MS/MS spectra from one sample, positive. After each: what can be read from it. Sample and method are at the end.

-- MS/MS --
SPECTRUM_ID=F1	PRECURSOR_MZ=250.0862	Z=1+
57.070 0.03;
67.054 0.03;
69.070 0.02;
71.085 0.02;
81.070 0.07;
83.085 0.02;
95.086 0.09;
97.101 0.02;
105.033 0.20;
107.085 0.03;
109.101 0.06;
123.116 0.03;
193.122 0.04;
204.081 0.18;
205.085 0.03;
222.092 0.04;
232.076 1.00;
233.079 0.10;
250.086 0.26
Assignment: The ion is C16H12NO2+. Confidence 1.00. tR 0.1 min.
Assigned peaks: 105.033: C7H5O+ (C9H7NO lost); 204.081: C15H10N+ (CH2O2 lost); 232.076: C16H10NO+ (H2O lost); 250.086: precursor

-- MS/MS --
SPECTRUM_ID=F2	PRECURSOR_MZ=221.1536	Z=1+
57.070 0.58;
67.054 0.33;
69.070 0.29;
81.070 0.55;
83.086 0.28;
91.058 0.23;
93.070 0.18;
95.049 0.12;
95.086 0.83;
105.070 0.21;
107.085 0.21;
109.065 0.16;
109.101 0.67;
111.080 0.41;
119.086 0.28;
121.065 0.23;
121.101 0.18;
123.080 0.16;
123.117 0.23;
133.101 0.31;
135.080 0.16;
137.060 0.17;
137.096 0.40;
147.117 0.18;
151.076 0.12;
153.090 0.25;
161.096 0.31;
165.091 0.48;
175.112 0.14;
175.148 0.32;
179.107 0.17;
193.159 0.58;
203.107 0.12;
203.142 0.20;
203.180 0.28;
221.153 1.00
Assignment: The ion is C14H21O2+. Confidence 1.00. tR 0.1 min.
Assigned peaks: 57.070: C4H9+ (C10H12O2 lost); 67.054: C5H7+ (C9H14O2 lost); 69.070: C5H9+ (C9H12O2 lost); 81.070: C6H9+ (C8H12O2 lost); 83.086: C6H11+ (C8H10O2 lost); 93.070: C7H9+ (C7H12O2 lost); 95.049: C6H7O+ (C8H14O lost); 95.086: C7H11+ (C7H10O2 lost); 105.070: C8H9+ (C6H12O2 lost); 107.085: C8H11+ (C6H10O2 lost); 109.065: C7H9O+ (C7H12O lost); 109.101: C8H13+ (C6H8O2 lost); 111.080: C7H11O+ (C7H10O lost); 119.086: C9H11+ (C5H10O2 lost); 121.065: C8H9O+ (C6H12O lost); 121.101: C9H13+ (C5H8O2 lost); 123.080: C8H11O+ (C6H10O lost); 123.117: C9H15+ (C5H6O2 lost); 133.101: C10H13+ (C4H8O2 lost); 135.080: C9H11O+ (C5H10O lost); 137.060: C8H9O2+ (C6H12 lost); 137.096: C9H13O+ (C5H8O lost); 147.117: C11H15+ (C3H6O2 lost); 151.076: C9H11O2+ (C5H10 lost); 153.090: C9H13O2+ (C5H8 lost); 161.096: C11H13O+ (C3H8O lost); 165.091: C10H13O2+ (C4H8 lost); 175.112: C12H15O+ (C2H6O lost); 175.148: C13H19+ (CH2O2 lost); 179.107: C11H15O2+ (C3H6 lost); 193.159: C13H21O+ (CO lost); 221.153: precursor

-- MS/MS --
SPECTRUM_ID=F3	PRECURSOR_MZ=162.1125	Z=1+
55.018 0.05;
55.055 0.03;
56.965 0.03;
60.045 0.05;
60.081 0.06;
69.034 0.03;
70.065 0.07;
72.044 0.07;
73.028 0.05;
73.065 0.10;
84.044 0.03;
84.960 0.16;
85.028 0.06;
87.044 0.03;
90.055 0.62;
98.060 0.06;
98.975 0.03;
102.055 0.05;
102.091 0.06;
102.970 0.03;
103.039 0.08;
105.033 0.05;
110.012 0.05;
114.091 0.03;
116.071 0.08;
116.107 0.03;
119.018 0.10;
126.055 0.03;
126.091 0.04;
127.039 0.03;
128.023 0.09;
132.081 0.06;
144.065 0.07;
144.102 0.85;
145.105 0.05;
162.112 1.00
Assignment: The ion is C7H16NO3+. Confidence 1.00. tR 0.3 min.
Assigned peaks: 55.018: C3H3O+ (C4H13NO2 lost); 60.045: C2H6NO+ (C5H10O2 lost); 60.081: C3H10N+ (C4H6O3 lost); 70.065: C4H8N+ (C3H8O3 lost); 72.044: C3H6NO+ (C4H10O2 lost); 73.028: C3H5O2+ (C4H11NO lost); 73.065: C4H9O+ (C3H7NO2 lost); 85.028: C4H5O2+ (C3H11NO lost); 90.055: C3H8NO2+ (C4H8O lost); 98.060: C5H8NO+ (C2H8O2 lost); 102.055: C4H8NO2+ (C3H8O lost); 102.091: C5H12NO+ (C2H4O2 lost); 103.039: C4H7O3+ (C3H9N lost); 114.091: C6H12NO+ (CH4O2 lost); 116.071: C5H10NO2+ (C2H6O lost); 116.107: C6H14NO+ (CH2O2 lost); 126.091: C7H12NO+ (2 H2O lost); 144.102: C7H14NO2+ (H2O lost); 162.112: precursor

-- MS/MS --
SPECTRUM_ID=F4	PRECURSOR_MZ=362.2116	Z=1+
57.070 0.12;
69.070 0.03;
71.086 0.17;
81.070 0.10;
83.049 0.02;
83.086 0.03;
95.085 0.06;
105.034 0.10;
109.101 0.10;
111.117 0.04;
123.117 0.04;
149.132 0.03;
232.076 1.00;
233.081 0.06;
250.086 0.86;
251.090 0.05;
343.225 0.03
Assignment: Tentative: Octocrylene (C24H27NO2, [M+H]+), CCCCC(CC)COC(=O)C(C#N)=C(c1ccccc1)c1ccccc1, or a close isomer. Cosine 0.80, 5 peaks. tR 0.1 min.
Assigned peaks: 57.070: C4H9+; 71.086: C5H11+; 105.034: C7H5O+; 232.076: C16H10NO+ (C8H18O lost); 250.086: C16H12NO2+ (C8H16 lost)

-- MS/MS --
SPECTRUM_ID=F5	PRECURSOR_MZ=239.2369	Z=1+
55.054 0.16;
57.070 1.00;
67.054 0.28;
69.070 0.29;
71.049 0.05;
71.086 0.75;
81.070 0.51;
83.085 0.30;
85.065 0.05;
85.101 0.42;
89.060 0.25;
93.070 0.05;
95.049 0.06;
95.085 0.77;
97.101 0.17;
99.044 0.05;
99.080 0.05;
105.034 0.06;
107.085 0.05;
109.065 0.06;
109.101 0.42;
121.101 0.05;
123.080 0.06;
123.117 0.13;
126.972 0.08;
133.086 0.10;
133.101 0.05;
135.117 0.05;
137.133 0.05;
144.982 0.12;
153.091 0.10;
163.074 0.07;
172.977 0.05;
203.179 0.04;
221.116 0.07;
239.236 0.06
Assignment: The ion is C16H31O+. Class: Fatty Acyls. Confidence 1.00. tR 0.1 min.
Assigned peaks: 55.054: C4H7+ (C12H24O lost); 57.070: C4H9+ (C12H22O lost); 67.054: C5H7+ (C11H24O lost); 69.070: C5H9+ (C11H22O lost); 71.049: C4H7O+ (C12H24 lost); 71.086: C5H11+ (C11H20O lost); 81.070: C6H9+ (C10H22O lost); 83.085: C6H11+ (C10H20O lost); 85.065: C5H9O+ (C11H22 lost); 85.101: C6H13+ (C10H18O lost); 93.070: C7H9+ (C9H22O lost); 95.085: C7H11+ (C9H20O lost); 97.101: C7H13+ (C9H18O lost); 99.080: C6H11O+ (C10H20 lost); 107.085: C8H11+ (C8H20O lost); 109.101: C8H13+ (C8H18O lost); 121.101: C9H13+ (C7H18O lost); 123.117: C9H15+ (C7H16O lost); 137.133: C10H17+ (C6H14O lost); 239.236: precursor

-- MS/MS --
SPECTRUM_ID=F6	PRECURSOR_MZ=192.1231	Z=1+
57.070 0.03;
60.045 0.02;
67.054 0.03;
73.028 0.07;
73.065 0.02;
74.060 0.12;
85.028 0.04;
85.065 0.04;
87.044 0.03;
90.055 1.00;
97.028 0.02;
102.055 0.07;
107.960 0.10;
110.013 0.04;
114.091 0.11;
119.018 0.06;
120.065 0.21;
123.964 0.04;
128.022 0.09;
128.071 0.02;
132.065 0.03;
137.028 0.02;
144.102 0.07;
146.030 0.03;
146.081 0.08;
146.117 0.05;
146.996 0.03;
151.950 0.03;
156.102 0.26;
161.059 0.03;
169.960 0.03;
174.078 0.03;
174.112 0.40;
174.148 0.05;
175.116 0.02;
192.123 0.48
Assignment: C8H18NO4+; most likely C8H17NO4 as [M+H]+. No structure assigned. Confidence 0.83. tR 0.3 min.
Structure candidates for C8H17NO4 [M+H]+, most likely first: CCC(CO)(CO)NC(C)C(=O)O: 0.13; CC(C)C(NC(C)C(O)O)C(=O)O: 0.06; other: 0.81
Assigned peaks: 73.028: C3H5O2+ (C5H13NO2 lost); 74.060: C3H8NO+ (C5H10O3 lost); 90.055: C3H8NO2+ (C5H10O2 lost); 102.055: C4H8NO2+ (C4H10O2 lost); 114.091: C6H12NO+ (C2H6O3 lost); 120.065: C4H10NO3+ (C4H8O lost); 144.102: C7H14NO2+ (CH4O2 lost); 146.081: C6H12NO3+ (C2H6O lost); 146.117: C7H16NO2+ (CH2O2 lost); 156.102: C8H14NO2+ (2 H2O lost); 174.112: C8H16NO3+ (H2O lost); 192.123: precursor

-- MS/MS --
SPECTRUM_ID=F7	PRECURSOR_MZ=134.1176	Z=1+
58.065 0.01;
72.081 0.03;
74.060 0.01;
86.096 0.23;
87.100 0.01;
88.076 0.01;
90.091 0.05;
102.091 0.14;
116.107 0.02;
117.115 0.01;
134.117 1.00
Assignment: The ion is C6H16NO2+. Confidence 1.00. tR 0.3 min.
Assigned peaks: 72.081: C4H10N+ (C2H6O2 lost); 86.096: C5H12N+ (CH4O2 lost); 90.091: C4H12NO+ (C2H4O lost); 102.091: C5H12NO+ (CH4O lost); 116.107: C6H14NO+ (H2O lost); 134.117: precursor

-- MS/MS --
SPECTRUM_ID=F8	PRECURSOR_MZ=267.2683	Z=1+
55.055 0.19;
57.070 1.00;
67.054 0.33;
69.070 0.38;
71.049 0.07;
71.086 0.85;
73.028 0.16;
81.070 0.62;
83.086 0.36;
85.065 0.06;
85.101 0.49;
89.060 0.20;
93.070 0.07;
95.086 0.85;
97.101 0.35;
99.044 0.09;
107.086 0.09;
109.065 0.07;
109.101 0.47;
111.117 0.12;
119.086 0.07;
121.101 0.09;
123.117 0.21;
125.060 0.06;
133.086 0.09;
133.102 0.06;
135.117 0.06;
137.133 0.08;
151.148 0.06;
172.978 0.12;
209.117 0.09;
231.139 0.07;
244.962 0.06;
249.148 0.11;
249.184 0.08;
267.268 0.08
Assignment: The ion is C18H35O+. Class: Fatty Acyls. Confidence 1.00. tR 0.1 min.
Assigned peaks: 55.055: C4H7+; 57.070: C4H9+; 67.054: C5H7+; 69.070: C5H9+ (C13H26O lost); 71.049: C4H7O+ (C14H28 lost); 71.086: C5H11+ (C13H24O lost); 81.070: C6H9+ (C12H26O lost); 83.086: C6H11+ (C12H24O lost); 85.065: C5H9O+ (C13H26 lost); 85.101: C6H13+ (C12H22O lost); 93.070: C7H9+ (C11H26O lost); 95.086: C7H11+ (C11H24O lost); 97.101: C7H13+ (C11H22O lost); 107.086: C8H11+ (C10H24O lost); 109.101: C8H13+ (C10H22O lost); 111.117: C8H15+ (C10H20O lost); 121.101: C9H13+ (C9H22O lost); 123.117: C9H15+ (C9H20O lost); 135.117: C10H15+ (C8H20O lost); 137.133: C10H17+ (C8H18O lost); 151.148: C11H19+ (C7H16O lost); 267.268: precursor

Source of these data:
Source given for the study: built environment
Instrument: Q Exactive
Study design: Surfaces in office, research and teaching buildings were swabbed to profile the chemical makeup of the built environment. The design compares building types and surface materials, with blanks, pooled QC and standards as controls.
Extract: 50% ethanol
Material: wood surface swab
Setting: teaching building
Surface location: Male Statue
Method: C18 positive ESI Q Exactive Plus
Study: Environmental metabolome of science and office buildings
